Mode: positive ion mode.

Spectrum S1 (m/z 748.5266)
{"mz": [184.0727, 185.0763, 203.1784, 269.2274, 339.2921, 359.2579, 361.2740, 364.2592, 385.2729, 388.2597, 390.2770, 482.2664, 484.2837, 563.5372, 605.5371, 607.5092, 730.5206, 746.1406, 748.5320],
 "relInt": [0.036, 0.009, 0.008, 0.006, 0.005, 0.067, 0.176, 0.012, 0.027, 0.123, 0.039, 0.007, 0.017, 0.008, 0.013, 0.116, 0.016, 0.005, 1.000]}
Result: Precursor ion composition C43H75NO7P+; no structure assigned. Elutes at 388 s.
Peak formulas, by exact mass: 748.5320: C43H75NO7P+ precursor; 607.5092: C41H67O3+; 563.5372: C37H71O3+; 484.2837: C25H43NO6P+; 482.2664: C25H41NO6P+; 388.2597: C20H39NO4P+; 385.2729: C25H37O3+; 364.2592: C18H39NO4P+; 361.2740: C23H37O3+; 359.2579: C23H35O3+; 203.1784: C15H23+; 184.0727: C5H15NO4P+

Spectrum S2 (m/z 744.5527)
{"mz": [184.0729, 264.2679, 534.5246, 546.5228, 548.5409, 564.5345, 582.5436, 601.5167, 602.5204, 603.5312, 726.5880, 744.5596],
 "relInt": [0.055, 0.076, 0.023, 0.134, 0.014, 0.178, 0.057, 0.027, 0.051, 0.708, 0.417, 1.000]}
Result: Formula only (level 4): ion C41H79NO8P+; adduct uncertain. Elutes at 390 s.
Peak formulas, by exact mass: 744.5596: C41H79NO8P+ precursor; 603.5312: C39H71O4+; 582.5436: C36H72NO4+; 564.5345: C36H70NO3+; 546.5228: C36H68NO2+; 264.2679: C18H34N+; 184.0729: C5H15NO4P+

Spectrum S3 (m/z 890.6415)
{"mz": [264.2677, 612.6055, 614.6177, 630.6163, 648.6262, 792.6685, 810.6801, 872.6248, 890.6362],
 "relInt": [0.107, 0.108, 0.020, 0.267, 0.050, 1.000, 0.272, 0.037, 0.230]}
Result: The ion is C48H92NO11S+. Class: Sphingolipids. Estimated probability 1.00. Elutes at 403 s.
Peak formulas, by exact mass: 890.6362: C48H92NO11S+ precursor; 810.6801: C48H92NO8+; 792.6685: C48H90NO7+; 648.6262: C42H82NO3+; 630.6163: C42H80NO2+; 612.6055: C42H78NO+; 264.2677: C18H34N+

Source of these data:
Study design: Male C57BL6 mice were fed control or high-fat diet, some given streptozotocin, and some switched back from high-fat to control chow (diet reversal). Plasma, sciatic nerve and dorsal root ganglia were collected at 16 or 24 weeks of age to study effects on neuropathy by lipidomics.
Sample: run type: pooled QC
Dataset: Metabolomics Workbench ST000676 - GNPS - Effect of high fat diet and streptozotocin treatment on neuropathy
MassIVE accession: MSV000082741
